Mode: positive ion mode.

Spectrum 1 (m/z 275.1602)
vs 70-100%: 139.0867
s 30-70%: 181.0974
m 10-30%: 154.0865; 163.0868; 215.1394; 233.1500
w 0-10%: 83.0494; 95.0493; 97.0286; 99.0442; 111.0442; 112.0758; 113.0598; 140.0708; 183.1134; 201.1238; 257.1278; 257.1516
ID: Composition C12H23N2O5+; not identified further. Estimated probability 0.95. Retention time: 116 s.
Fragment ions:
  m/z 233.1500 C10H21N2O4+ (loss of C2H2O)
  m/z 215.1394 C10H19N2O3+ (loss of C2H4O2)
  m/z 201.1238 C9H17N2O3+ (loss of C3H6O2)
  m/z 183.1134 C9H15N2O2+ (loss of C3H8O3)
  m/z 181.0974 C9H13N2O2+ (loss of C3H10O3)
  m/z 163.0868 C9H11N2O+
  m/z 154.0865 C8H12NO2+
  m/z 140.0708 C7H10NO2+
  m/z 139.0867 C7H11N2O+
  m/z 113.0598 C6H9O2+
  m/z 112.0758 C6H10NO+
  m/z 111.0442 C6H7O2+
  m/z 83.0494 C5H7O+

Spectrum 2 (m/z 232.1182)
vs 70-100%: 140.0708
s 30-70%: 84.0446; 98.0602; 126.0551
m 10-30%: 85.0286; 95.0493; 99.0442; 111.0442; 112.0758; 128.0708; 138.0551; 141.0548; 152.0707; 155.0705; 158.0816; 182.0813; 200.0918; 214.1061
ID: Composition C10H18NO5+; not identified further. Estimated probability 1.00. Retention time: 118 s.
Fragment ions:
  m/z 200.0918 C9H14NO4+ (loss of CH4O)
  m/z 182.0813 C9H12NO3+ (loss of CH6O2)
  m/z 158.0816 C7H12NO3+ (loss of C3H6O2)
  m/z 155.0705 C8H11O3+ (loss of C2H7NO2)
  m/z 152.0707 C8H10NO2+ (loss of C2H8O3)
  m/z 141.0548 C7H9O3+ (loss of C3H9NO2)
  m/z 140.0708 C7H10NO2+ (loss of C3H8O3)
  m/z 138.0551 C7H8NO2+ (loss of C3H10O3)
  m/z 128.0708 C6H10NO2+
  m/z 126.0551 C6H8NO2+
  m/z 112.0758 C6H10NO+
  m/z 111.0442 C6H7O2+
  m/z 99.0442 C5H7O2+
  m/z 98.0602 C5H8NO+
  m/z 95.0493 C6H7O+
  m/z 85.0286 C4H5O2+
  m/z 84.0446 C4H6NO+

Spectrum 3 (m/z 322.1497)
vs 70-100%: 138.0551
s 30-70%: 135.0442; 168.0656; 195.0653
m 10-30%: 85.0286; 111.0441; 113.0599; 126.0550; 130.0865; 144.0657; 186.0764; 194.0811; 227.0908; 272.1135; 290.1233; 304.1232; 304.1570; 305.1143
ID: Likely formula C13H23NO8 ([M+H]+, ion C13H24NO8+). Likely class: Organooxygen compounds. Estimated probability 0.95. Retention time: 120 s.
Fragment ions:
  m/z 290.1233 C12H20NO7+ (loss of CH4O)
  m/z 272.1135 C12H18NO6+ (loss of CH6O2)
  m/z 227.0908 C11H15O5+ (loss of C2H9NO3)
  m/z 195.0653 C10H11O4+
  m/z 194.0811 C10H12NO3+
  m/z 186.0764 C8H12NO4+
  m/z 168.0656 C8H10NO3+
  m/z 144.0657 C6H10NO3+
  m/z 138.0551 C7H8NO2+
  m/z 135.0442 C8H7O2+
  m/z 130.0865 C6H12NO2+
  m/z 126.0550 C6H8NO2+
  m/z 113.0599 C6H9O2+
  m/z 111.0441 C6H7O2+
  m/z 85.0286 C4H5O2+

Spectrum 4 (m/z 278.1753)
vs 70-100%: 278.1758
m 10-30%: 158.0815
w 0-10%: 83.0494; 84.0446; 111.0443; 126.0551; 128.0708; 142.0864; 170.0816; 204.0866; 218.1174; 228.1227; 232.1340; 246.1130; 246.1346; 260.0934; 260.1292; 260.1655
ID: Composition C16H24NO3+; not identified further. Estimated probability 0.98. Retention time: 120 s.
Fragment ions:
  m/z 278.1758 C16H24NO3+ precursor
  m/z 260.1655 C16H22NO2+ (loss of H2O)
  m/z 232.1340 C14H18NO2+ (loss of C2H6O)
  m/z 218.1174 C13H16NO2+ (loss of C3H8O)
  m/z 170.0816 C8H12NO3+
  m/z 158.0815 C7H12NO3+
  m/z 142.0864 C7H12NO2+
  m/z 128.0708 C6H10NO2+
  m/z 126.0551 C6H8NO2+
  m/z 111.0443 C6H7O2+
  m/z 84.0446 C4H6NO+
  m/z 83.0494 C5H7O+

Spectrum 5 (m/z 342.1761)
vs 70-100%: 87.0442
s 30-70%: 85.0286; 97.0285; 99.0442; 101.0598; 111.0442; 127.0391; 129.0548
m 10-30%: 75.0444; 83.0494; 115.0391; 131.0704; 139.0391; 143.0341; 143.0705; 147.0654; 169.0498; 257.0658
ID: Likely formula C13H24O9 ([M+NH4]+, ion C13H28NO9+). Estimated probability 0.92. Retention time: 120 s.
Fragment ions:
  m/z 169.0498 C8H9O4+
  m/z 147.0654 C6H11O4+
  m/z 143.0705 C7H11O3+
  m/z 143.0341 C6H7O4+
  m/z 139.0391 C7H7O3+
  m/z 131.0704 C6H11O3+
  m/z 129.0548 C6H9O3+
  m/z 127.0391 C6H7O3+
  m/z 115.0391 C5H7O3+
  m/z 111.0442 C6H7O2+
  m/z 101.0598 C5H9O2+
  m/z 99.0442 C5H7O2+
  m/z 97.0285 C5H5O2+
  m/z 87.0442 C4H7O2+
  m/z 85.0286 C4H5O2+
  m/z 83.0494 C5H7O+
  m/z 75.0444 C3H7O2+

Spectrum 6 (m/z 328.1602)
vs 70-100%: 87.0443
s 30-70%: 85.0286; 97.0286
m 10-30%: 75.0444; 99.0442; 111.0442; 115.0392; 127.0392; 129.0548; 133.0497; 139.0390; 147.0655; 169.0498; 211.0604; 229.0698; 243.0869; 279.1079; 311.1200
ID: Likely formula C12H22O9 ([M+NH4]+, ion C12H26NO9+). Estimated probability 0.98. Retention time: 121 s.
Fragment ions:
  m/z 279.1079 C11H19O8+ (loss of CH7NO)
  m/z 243.0869 C11H15O6+ (loss of CH11NO3)
  m/z 211.0604 C10H11O5+
  m/z 169.0498 C8H9O4+
  m/z 147.0655 C6H11O4+
  m/z 139.0390 C7H7O3+
  m/z 133.0497 C5H9O4+
  m/z 129.0548 C6H9O3+
  m/z 127.0392 C6H7O3+
  m/z 115.0392 C5H7O3+
  m/z 111.0442 C6H7O2+
  m/z 99.0442 C5H7O2+
  m/z 97.0286 C5H5O2+
  m/z 87.0443 C4H7O2+
  m/z 85.0286 C4H5O2+
  m/z 75.0444 C3H7O2+

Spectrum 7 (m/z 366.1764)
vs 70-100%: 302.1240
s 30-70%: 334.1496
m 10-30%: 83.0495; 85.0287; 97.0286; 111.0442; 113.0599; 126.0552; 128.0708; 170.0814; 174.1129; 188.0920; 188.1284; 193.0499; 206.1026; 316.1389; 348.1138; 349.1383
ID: Likely formula C15H27NO9 ([M+H]+, ion C15H28NO9+). Estimated probability 0.95. Retention time: 122 s.
Fragment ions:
  m/z 334.1496 C14H24NO8+ (loss of CH4O)
  m/z 316.1389 C14H22NO7+ (loss of CH6O2)
  m/z 302.1240 C13H20NO7+ (loss of C2H8O2)
  m/z 206.1026 C8H16NO5+
  m/z 193.0499 C10H9O4+
  m/z 188.1284 C9H18NO3+
  m/z 188.0920 C8H14NO4+
  m/z 174.1129 C8H16NO3+
  m/z 170.0814 C8H12NO3+
  m/z 128.0708 C6H10NO2+
  m/z 126.0552 C6H8NO2+
  m/z 113.0599 C6H9O2+
  m/z 111.0442 C6H7O2+
  m/z 97.0286 C5H5O2+
  m/z 85.0287 C4H5O2+
  m/z 83.0495 C5H7O+

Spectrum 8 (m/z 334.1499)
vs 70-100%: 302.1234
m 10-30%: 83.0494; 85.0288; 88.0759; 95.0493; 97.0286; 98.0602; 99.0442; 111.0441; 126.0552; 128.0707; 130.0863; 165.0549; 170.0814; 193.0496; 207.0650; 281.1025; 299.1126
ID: Composition C14H24NO8+; not identified further. Estimated probability 0.91. Retention time: 123 s.
Fragment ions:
  m/z 302.1234 C13H20NO7+ (loss of CH4O)
  m/z 299.1126 C14H19O7+ (loss of H2O + NH3)
  m/z 281.1025 C14H17O6+ (loss of 2 H2O + NH3)
  m/z 207.0650 C11H11O4+
  m/z 170.0814 C8H12NO3+
  m/z 165.0549 C9H9O3+
  m/z 111.0441 C6H7O2+
  m/z 99.0442 C5H7O2+
  m/z 97.0286 C5H5O2+
  m/z 95.0493 C6H7O+
  m/z 85.0288 C4H5O2+
  m/z 83.0494 C5H7O+

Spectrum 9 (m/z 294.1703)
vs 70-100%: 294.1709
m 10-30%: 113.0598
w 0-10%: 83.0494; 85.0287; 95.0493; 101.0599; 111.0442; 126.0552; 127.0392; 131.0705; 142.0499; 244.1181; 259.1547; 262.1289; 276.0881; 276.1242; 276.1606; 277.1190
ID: Composition C16H24NO4+; not identified further. Estimated probability 0.96. Retention time: 125 s.
Fragment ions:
  m/z 294.1709 C16H24NO4+ precursor
  m/z 276.1606 C16H22NO3+ (loss of H2O)
  m/z 142.0499 C6H8NO3+
  m/z 131.0705 C6H11O3+
  m/z 127.0392 C6H7O3+
  m/z 126.0552 C6H8NO2+
  m/z 113.0598 C6H9O2+
  m/z 111.0442 C6H7O2+
  m/z 101.0599 C5H9O2+
  m/z 95.0493 C6H7O+
  m/z 85.0287 C4H5O2+
  m/z 83.0494 C5H7O+

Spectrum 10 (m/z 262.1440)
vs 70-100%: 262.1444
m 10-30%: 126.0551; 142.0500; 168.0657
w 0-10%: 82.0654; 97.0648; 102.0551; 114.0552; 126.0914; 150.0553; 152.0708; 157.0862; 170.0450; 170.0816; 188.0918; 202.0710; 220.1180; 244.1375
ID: Composition C15H20NO3+; not identified further. Estimated probability 0.91. Retention time: 126 s.
Fragment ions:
  m/z 262.1444 C15H20NO3+ precursor
  m/z 170.0816 C8H12NO3+ (loss of C7H8)
  m/z 168.0657 C8H10NO3+ (loss of C7H10)
  m/z 157.0862 C8H13O3+
  m/z 152.0708 C8H10NO2+
  m/z 150.0553 C8H8NO2+
  m/z 142.0500 C6H8NO3+
  m/z 126.0914 C7H12NO+
  m/z 126.0551 C6H8NO2+
  m/z 114.0552 C5H8NO2+
  m/z 102.0551 C4H8NO2+
  m/z 97.0648 C6H9O+
  m/z 82.0654 C5H8N+

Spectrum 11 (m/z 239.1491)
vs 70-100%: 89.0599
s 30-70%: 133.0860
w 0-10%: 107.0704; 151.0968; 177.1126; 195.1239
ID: Composition C10H23O6+; not identified further. May be an in-source fragment. Estimated probability 1.00. Retention time: 126 s.
Fragment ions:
  m/z 133.0860 C6H13O3+
  m/z 89.0599 C4H9O2+

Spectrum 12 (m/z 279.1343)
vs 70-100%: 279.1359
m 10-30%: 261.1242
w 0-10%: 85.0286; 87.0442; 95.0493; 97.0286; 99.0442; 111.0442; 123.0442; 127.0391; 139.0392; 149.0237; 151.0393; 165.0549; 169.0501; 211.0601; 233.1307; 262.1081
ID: Ion formula probably C14H19N2O4+. Estimated probability 0.88. Retention time: 128 s.
Fragment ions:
  m/z 279.1359 C14H19N2O4+ precursor
  m/z 262.1081 C14H16NO4+ (loss of NH3)
  m/z 261.1242 C14H17N2O3+ (loss of H2O)
  m/z 169.0501 C8H9O4+
  m/z 165.0549 C9H9O3+
  m/z 151.0393 C8H7O3+
  m/z 149.0237 C8H5O3+
  m/z 139.0392 C7H7O3+
  m/z 127.0391 C6H7O3+
  m/z 123.0442 C7H7O2+
  m/z 111.0442 C6H7O2+
  m/z 99.0442 C5H7O2+
  m/z 97.0286 C5H5O2+
  m/z 95.0493 C6H7O+
  m/z 87.0442 C4H7O2+
  m/z 85.0286 C4H5O2+

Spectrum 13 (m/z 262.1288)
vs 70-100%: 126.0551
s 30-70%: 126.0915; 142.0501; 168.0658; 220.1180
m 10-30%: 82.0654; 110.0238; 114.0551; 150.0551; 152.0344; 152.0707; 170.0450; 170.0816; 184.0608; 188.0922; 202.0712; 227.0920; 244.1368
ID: Composition C11H20NO6+; not identified further. Estimated probability 1.00. Retention time: 130 s.
Fragment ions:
  m/z 227.0920 C11H15O5+ (loss of H2O + NH3)
  m/z 220.1180 C9H18NO5+ (loss of C2H2O)
  m/z 202.0712 C8H12NO5+ (loss of C3H8O)
  m/z 188.0922 C8H14NO4+ (loss of C3H6O2)
  m/z 184.0608 C8H10NO4+ (loss of C3H10O2)
  m/z 170.0816 C8H12NO3+ (loss of C3H8O3)
  m/z 168.0658 C8H10NO3+ (loss of C3H10O3)
  m/z 152.0707 C8H10NO2+
  m/z 150.0551 C8H8NO2+
  m/z 142.0501 C6H8NO3+
  m/z 126.0915 C7H12NO+
  m/z 126.0551 C6H8NO2+
  m/z 114.0551 C5H8NO2+
  m/z 110.0238 C5H4NO2+
  m/z 82.0654 C5H8N+

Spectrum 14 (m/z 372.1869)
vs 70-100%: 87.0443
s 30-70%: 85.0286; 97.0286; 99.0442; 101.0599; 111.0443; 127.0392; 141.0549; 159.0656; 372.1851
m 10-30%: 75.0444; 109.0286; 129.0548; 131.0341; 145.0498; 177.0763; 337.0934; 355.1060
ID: Likely formula C14H26O10 ([M+NH4]+, ion C14H30NO10+). Estimated probability 0.96. Retention time: 131 s.
Fragment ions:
  m/z 372.1851 C14H30NO10+ precursor
  m/z 177.0763 C7H13O5+
  m/z 159.0656 C7H11O4+
  m/z 145.0498 C6H9O4+
  m/z 141.0549 C7H9O3+
  m/z 131.0341 C5H7O4+
  m/z 129.0548 C6H9O3+
  m/z 127.0392 C6H7O3+
  m/z 111.0443 C6H7O2+
  m/z 109.0286 C6H5O2+
  m/z 101.0599 C5H9O2+
  m/z 99.0442 C5H7O2+
  m/z 97.0286 C5H5O2+
  m/z 87.0443 C4H7O2+
  m/z 85.0286 C4H5O2+
  m/z 75.0444 C3H7O2+

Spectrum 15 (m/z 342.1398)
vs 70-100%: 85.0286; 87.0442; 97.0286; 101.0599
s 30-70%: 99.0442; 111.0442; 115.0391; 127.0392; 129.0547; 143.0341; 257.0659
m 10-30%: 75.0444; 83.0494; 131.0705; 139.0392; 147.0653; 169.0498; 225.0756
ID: Likely formula C12H20O10 ([M+NH4]+, ion C12H24NO10+). Estimated probability 0.94. Retention time: 133 s.
Fragment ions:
  m/z 257.0659 C11H13O7+ (loss of CH11NO3)
  m/z 225.0756 C11H13O5+
  m/z 169.0498 C8H9O4+
  m/z 147.0653 C6H11O4+
  m/z 143.0341 C6H7O4+
  m/z 139.0392 C7H7O3+
  m/z 131.0705 C6H11O3+
  m/z 129.0547 C6H9O3+
  m/z 127.0392 C6H7O3+
  m/z 115.0391 C5H7O3+
  m/z 111.0442 C6H7O2+
  m/z 101.0599 C5H9O2+
  m/z 99.0442 C5H7O2+
  m/z 97.0286 C5H5O2+
  m/z 87.0442 C4H7O2+
  m/z 85.0286 C4H5O2+
  m/z 83.0494 C5H7O+
  m/z 75.0444 C3H7O2+

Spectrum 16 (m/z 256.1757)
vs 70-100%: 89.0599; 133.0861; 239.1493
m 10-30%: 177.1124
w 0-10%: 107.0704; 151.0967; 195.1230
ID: pentaethylene glycol, OCCOCCOCCOCCOCCO; C10H22O6, [M+NH4]+. No standard was run. Likely class: Organooxygen compounds. Estimated probability 0.91. Retention time: 133 s.
Fragment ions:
  m/z 239.1493 C10H23O6+ (loss of NH3)
  m/z 195.1230 C8H19O5+ (piece *OCCOCCOCCOCCO)
  m/z 177.1124 C8H17O4+ (piece *CCOCCOCCOCCO)
  m/z 151.0967 C6H15O4+ (piece *OCCOCCOCCO)
  m/z 133.0861 C6H13O3+ (piece *CCOCCOCCO)
  m/z 89.0599 C4H9O2+ (piece *CCOCCO)
Structure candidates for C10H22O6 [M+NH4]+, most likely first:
  pentaethylene glycol, OCCOCCOCCOCCOCCO (0.91)
  none of these (0.09)

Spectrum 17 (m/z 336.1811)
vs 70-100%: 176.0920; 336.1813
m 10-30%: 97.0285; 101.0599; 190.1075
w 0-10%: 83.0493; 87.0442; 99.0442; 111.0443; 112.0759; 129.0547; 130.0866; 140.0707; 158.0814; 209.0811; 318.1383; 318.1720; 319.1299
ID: Level 4: C18H25NO5 | [M+H]+. Retention time: 135 s.
Fragment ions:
  m/z 336.1813 C18H26NO5+ precursor
  m/z 190.1075 C8H16NO4+
  m/z 176.0920 C7H14NO4+
  m/z 158.0814 C7H12NO3+
  m/z 140.0707 C7H10NO2+
  m/z 130.0866 C6H12NO2+
  m/z 112.0759 C6H10NO+
  m/z 111.0443 C6H7O2+
  m/z 101.0599 C5H9O2+
  m/z 99.0442 C5H7O2+
  m/z 97.0285 C5H5O2+
  m/z 87.0442 C4H7O2+

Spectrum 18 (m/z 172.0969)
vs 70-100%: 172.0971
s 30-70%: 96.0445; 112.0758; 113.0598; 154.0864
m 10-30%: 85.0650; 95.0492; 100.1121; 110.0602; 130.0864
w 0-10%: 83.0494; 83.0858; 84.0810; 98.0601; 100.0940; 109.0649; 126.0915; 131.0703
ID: Composition C8H14NO3+; not identified further. Estimated probability 0.99. Retention time: 137 s.
Fragment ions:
  m/z 172.0971 C8H14NO3+ precursor
  m/z 154.0864 C8H12NO2+ (loss of H2O)
  m/z 131.0703 C6H11O3+ (loss of C2H3N)
  m/z 130.0864 C6H12NO2+ (loss of C2H2O)
  m/z 126.0915 C7H12NO+ (loss of CH2O2)
  m/z 113.0598 C6H9O2+ (loss of C2H5NO)
  m/z 112.0758 C6H10NO+ (loss of C2H4O2)
  m/z 110.0602 C6H8NO+ (loss of C2H6O2)
  m/z 100.1121 C6H14N+ (loss of C2O3)
  m/z 98.0601 C5H8NO+ (loss of C3H6O2)
  m/z 96.0445 C5H6NO+ (loss of C3H8O2)
  m/z 95.0492 C6H7O+ (loss of C2H7NO2)
  m/z 85.0650 C5H9O+ (loss of C3H5NO2)
  m/z 84.0810 C5H10N+ (loss of C3H4O3)
  m/z 83.0494 C5H7O+ (loss of C3H7NO2)

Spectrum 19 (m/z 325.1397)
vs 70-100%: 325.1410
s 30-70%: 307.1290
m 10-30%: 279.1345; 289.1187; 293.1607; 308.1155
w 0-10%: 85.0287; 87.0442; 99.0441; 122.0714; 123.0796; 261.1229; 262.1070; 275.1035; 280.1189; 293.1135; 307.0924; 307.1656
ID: Composition C15H21N2O6+; not identified further. Estimated probability 0.99. Retention time: 137 s.
Fragment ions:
  m/z 325.1410 C15H21N2O6+ precursor
  m/z 307.1290 C15H19N2O5+ (loss of H2O)
  m/z 293.1135 C14H17N2O5+ (loss of CH4O)
  m/z 289.1187 C15H17N2O4+ (loss of 2 H2O)
  m/z 280.1189 C14H18NO5+ (loss of CH3NO)
  m/z 279.1345 C14H19N2O4+ (loss of CH2O2)
  m/z 275.1035 C14H15N2O4+ (loss of CH6O2)
  m/z 262.1070 C14H16NO4+ (loss of CH5NO2)
  m/z 261.1229 C14H17N2O3+ (loss of CH2O2 + H2O)
  m/z 99.0441 C5H7O2+
  m/z 87.0442 C4H7O2+
  m/z 85.0287 C4H5O2+

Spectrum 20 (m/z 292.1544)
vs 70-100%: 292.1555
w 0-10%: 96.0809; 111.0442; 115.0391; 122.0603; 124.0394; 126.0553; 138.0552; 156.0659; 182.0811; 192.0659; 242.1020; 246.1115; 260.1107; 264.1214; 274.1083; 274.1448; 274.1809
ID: Composition C16H22NO4+; not identified further. Estimated probability 0.98. Retention time: 138 s.
Fragment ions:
  m/z 292.1555 C16H22NO4+ precursor
  m/z 274.1448 C16H20NO3+ (loss of H2O)
  m/z 192.0659 C10H10NO3+
  m/z 182.0811 C9H12NO3+
  m/z 156.0659 C7H10NO3+
  m/z 138.0552 C7H8NO2+
  m/z 126.0553 C6H8NO2+
  m/z 124.0394 C6H6NO2+
  m/z 122.0603 C7H8NO+
  m/z 115.0391 C5H7O3+
  m/z 111.0442 C6H7O2+
  m/z 96.0809 C6H10N+

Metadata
Source given for the study: environmental samples
Mass spectrometer: Q Exactive
Study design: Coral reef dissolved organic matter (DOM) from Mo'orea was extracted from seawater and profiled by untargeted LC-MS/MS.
Material: seawater DOM (PPL extract)
Method: Q Exactive LC-MS/MS, PPL extract
Setting: coral reef, Mo'orea
Dataset: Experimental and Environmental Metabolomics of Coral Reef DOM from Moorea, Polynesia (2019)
